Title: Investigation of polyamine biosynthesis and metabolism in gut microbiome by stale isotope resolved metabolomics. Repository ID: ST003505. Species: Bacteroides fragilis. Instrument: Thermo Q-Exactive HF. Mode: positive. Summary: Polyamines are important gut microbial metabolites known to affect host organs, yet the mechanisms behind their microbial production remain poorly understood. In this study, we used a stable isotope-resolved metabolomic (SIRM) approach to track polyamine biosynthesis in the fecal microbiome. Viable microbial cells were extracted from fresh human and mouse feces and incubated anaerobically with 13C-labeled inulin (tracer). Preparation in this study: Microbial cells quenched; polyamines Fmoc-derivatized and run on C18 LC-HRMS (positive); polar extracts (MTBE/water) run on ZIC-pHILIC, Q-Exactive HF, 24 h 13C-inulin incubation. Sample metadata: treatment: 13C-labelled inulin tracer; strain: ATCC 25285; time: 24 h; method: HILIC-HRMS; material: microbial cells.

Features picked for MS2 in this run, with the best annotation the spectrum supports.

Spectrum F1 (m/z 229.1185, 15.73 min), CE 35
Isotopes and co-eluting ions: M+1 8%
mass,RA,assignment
60.056,40,
70.066,31,
98.061,39,
99.056,26,
109.076,76,C6H9N2+ (C4H8O4 lost)
138.079,50,
139.087,308,C7H11N2O+ (C3H6O3 lost)
141.102,293,C7H13N2O+ (C3H4O3 lost)
142.106,27,
168.113,65,
169.097,1000,C8H13N2O2+ (C2H4O2 lost)
170.101,144,
211.109,29,
211.119,110,
212.123,20,
229.119,709,C10H17N2O4+ precursor
Annotation: Best ion formula, uncertain: C10H17N2O4+. Estimated probability 0.73.

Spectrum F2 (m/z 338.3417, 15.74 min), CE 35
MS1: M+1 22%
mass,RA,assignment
55.055,281,C4H7+
57.071,550,C4H9+
67.055,181,C5H7+
69.071,868,C5H9+
71.086,423,C5H11+
81.071,497,C6H9+
83.086,963,C6H11+
85.102,228,C6H13+
86.061,130,C4H8NO+
93.071,176,C7H9+
95.086,548,C7H11+
97.065,268,C6H9O+
97.102,1000,C7H13+
100.076,313,C5H10NO+
107.086,250,C8H11+
109.102,380,C8H13+
111.081,241,C7H11O+
111.117,435,C8H15+
114.092,348,C6H12NO+
121.102,423,C9H13+
123.117,246,C9H15+
125.096,239,C8H13O+
125.133,125,C9H17+
128.107,238,C7H14NO+
135.117,470,C10H15+
137.133,98,C10H17+
139.112,151,C9H15O+ (C13H29N lost)
142.123,152,C8H16NO+ (C14H28 lost)
149.133,384,C11H17+ (C11H27NO lost)
153.128,131,C10H17O+ (C12H27N lost)
156.138,113,C9H18NO+ (C13H26 lost)
163.148,220,C12H19+ (C10H25NO lost)
177.164,114,C13H21+ (C9H23NO lost)
303.305,493,C22H39+ (H2O + NH3 lost)
321.315,448,C22H41O+ (NH3 lost)
338.342,959,C22H44NO+ precursor
Annotation: Composition C22H44NO+; not identified further. Likely class: Fatty Acyls. Estimated probability 1.00.

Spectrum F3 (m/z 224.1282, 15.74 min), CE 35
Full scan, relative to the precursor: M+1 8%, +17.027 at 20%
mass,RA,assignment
58.066,79,C3H8N+ (C9H10O3 lost)
60.082,50,C3H10N+ (C9H8O3 lost)
63.935,15,
63.982,16,
79.055,96,C6H7+ (C6H11NO3 lost)
84.081,35,C5H10N+ (C7H8O3 lost)
93.071,327,C7H9+ (C5H9NO3 lost)
114.894,18,
116.868,15,
119.050,53,C8H7O+ (C4H11NO2 lost)
121.065,253,C8H9O+ (C4H9NO2 lost)
145.926,15,
149.023,44,
165.055,553,C9H9O3+ (C3H9N lost)
166.058,26,
206.956,19,
214.037,15,
224.128,1000,C12H18NO3+ precursor
Annotation: Composition C12H18NO3+; not identified further. Estimated probability 1.00.

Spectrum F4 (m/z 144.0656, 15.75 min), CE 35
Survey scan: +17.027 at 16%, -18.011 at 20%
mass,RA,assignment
51.017,173,
54.035,137,C3H4N+ (C3H6O3 lost)
54.914,176,
56.976,202,
57.034,206,C3H5O+ (C3H5NO2 lost)
70.066,220,C4H8N+ (C2H2O3 lost)
80.050,283,C5H6N+ (CH2O2 + H2O lost)
82.066,208,C5H8N+ (CH2O3 lost)
98.061,650,C5H8NO+ (CH2O2 lost)
100.040,193,C4H6NO2+ (C2H4O lost)
117.070,264,
126.055,1000,C6H8NO2+ (H2O lost)
128.071,173,
144.066,845,C6H10NO3+ precursor
Annotation: Ion C6H10NO3+, likely [M+H]+ of C6H9NO3; structure open. Estimated probability 0.73.

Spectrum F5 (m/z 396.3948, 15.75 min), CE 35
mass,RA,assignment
52.920,81,
59.061,1000,C2H7N2+
72.014,114,
83.956,99,
142.072,86,
218.795,92,
365.368,99,
Annotation: Composition C24H50N3O+; not identified further. This ion alone may not settle the call. Estimated probability 0.91.

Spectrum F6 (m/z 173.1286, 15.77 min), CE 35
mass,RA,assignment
58.066,121,C3H8N+ (C5H9NO2 lost)
70.066,184,C4H8N+ (C4H9NO2 lost)
78.941,84,
82.066,132,C5H8N+ (C3H9NO2 lost)
84.082,1000,C5H10N+ (C3H7NO2 lost)
86.097,117,C5H12N+ (C3H5NO2 lost)
100.123,81,
112.113,113,C7H14N+ (CH3NO2 lost)
112.907,86,
114.056,165,C5H8NO2+ (C3H9N lost)
126.111,130,
127.123,102,C7H15N2+ (CH2O2 lost)
128.071,315,C6H10NO2+ (C2H7N lost)
128.107,108,C7H14NO+ (CH3NO lost)
130.087,410,C6H12NO2+ (C2H5N lost)
145.097,152,C6H13N2O2+ (C2H4 lost)
148.879,89,
173.129,225,C8H17N2O2+ precursor
Annotation: Ion C8H17N2O2+, likely [M+H]+ of C8H16N2O2; structure open. Estimated probability 0.85.

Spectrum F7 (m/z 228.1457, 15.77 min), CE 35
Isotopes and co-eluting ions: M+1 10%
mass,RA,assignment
98.060,41,C5H8NO+ (C4H10N4O lost)
139.087,46,C7H11N2O+ (C2H7N3O lost)
141.102,251,C7H13N2O+ (C2H5N3O lost)
168.113,53,C8H14N3O+ (CH4N2O lost)
169.097,1000,C8H13N2O2+ (CH5N3 lost)
170.101,36,
186.124,25,
211.119,143,C9H15N4O2+ (NH3 lost)
228.146,767,C9H18N5O2+ precursor
Annotation: Ion C9H18N5O2+, likely [M+H]+ of C9H17N5O2; structure open. Likely class: Carboxylic acids and derivatives. Estimated probability 0.99.
Ranked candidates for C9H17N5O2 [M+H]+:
  CC1NC(=O)C(CCCNC(=N)N)NC1=O (in silico) (15%)
  CCN1C(=O)NC(=O)C1CCCN=C(N)N (3%)
  not listed (82%)

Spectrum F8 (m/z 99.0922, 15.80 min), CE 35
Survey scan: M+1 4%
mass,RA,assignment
55.055,135,C4H7+ (CH4N2 lost)
56.050,101,C3H6N+ (C2H5N lost)
56.988,17,
58.030,68,
63.904,18,
63.937,15,
69.034,53,
82.066,710,C5H8N+ (NH3 lost)
99.092,1000,C5H11N2+ precursor
Annotation: Composition C5H11N2+; not identified further. Likely class: Organonitrogen compounds. Estimated probability 1.00.
Ranked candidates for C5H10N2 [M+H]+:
  5-aminopentanenitrile, N#CCCCCN (44%)
  not listed (56%)

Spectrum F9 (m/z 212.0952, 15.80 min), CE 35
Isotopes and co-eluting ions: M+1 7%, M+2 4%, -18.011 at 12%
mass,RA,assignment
53.024,7,
59.050,6,C3H7O+ (C4H11NO3S lost)
72.082,27,C4H10N+ (C3H8O4S lost)
90.092,73,C4H12NO+ (C3H6O3S lost)
123.011,67,C3H7O3S+ (C4H11NO lost)
158.206,6,
168.069,41,C5H14NO3S+ (C2H4O lost)
212.095,1000,C7H18NO4S+ precursor
Annotation: Composition C7H18NO4S+; not identified further. Estimated probability 1.00.

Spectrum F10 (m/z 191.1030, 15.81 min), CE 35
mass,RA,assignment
50.049,43,
63.917,58,
84.081,1000,C5H10N+ (C2H5NO4 lost)
85.085,50,
98.061,242,C5H8NO+ (C2H7NO3 lost)
116.071,614,C5H10NO2+ (C2H5NO2 lost)
117.074,86,
128.071,70,C6H10NO2+ (CH5NO2 lost)
130.087,788,C6H12NO2+ (CH3NO2 lost)
147.113,179,C6H15N2O2+ (CO2 lost)
191.103,94,C7H15N2O4+ precursor
Annotation: Composition C7H15N2O4+; not identified further. Likely class: Carboxylic acids and derivatives. Estimated probability 1.00.
Ranked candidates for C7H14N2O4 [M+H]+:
  6-amino-2-(carboxyamino)hexanoic acid, NCCCCC(NC(=O)O)C(=O)O (24%)
  Lysine Nz-Carboxylic Acid, NC(CCCCNC(=O)O)C(=O)O (13%)
  not listed (63%)

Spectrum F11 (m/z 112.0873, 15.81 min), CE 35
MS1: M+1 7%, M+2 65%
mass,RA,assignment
68.050,33,
70.066,25,
83.061,82,C4H7N2+ (CH3N lost)
95.061,1000,C5H7N2+ (NH3 lost)
96.064,22,
96.081,26,
112.087,301,C5H10N3+ precursor
Annotation: Ion C5H10N3+, likely [M+H]+ of C5H9N3; structure open. Estimated probability 0.99.
Ranked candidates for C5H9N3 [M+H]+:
  Histamine, NCCc1c[nH]cn1 (43%)
  not listed (57%)

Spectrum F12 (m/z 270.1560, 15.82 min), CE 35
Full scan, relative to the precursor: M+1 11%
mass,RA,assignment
141.066,28,
164.118,22,
165.103,59,C9H13N2O+ (C2H7N3O2 lost)
182.129,24,
183.113,98,C9H15N2O2+ (C2H5N3O lost)
193.098,116,C10H13N2O2+ (CH7N3O lost)
210.124,286,C10H16N3O2+ (CH4N2O lost)
211.108,947,C10H15N2O3+ (CH5N3 lost)
212.112,41,
236.103,35,
252.146,67,C11H18N5O2+ (H2O lost)
253.129,44,
270.156,1000,C11H20N5O3+ precursor
Annotation: Ion C11H20N5O3+, likely [M+H]+ of C11H19N5O3; structure open. Likely class: Carboxylic acids and derivatives. Estimated probability 0.98.
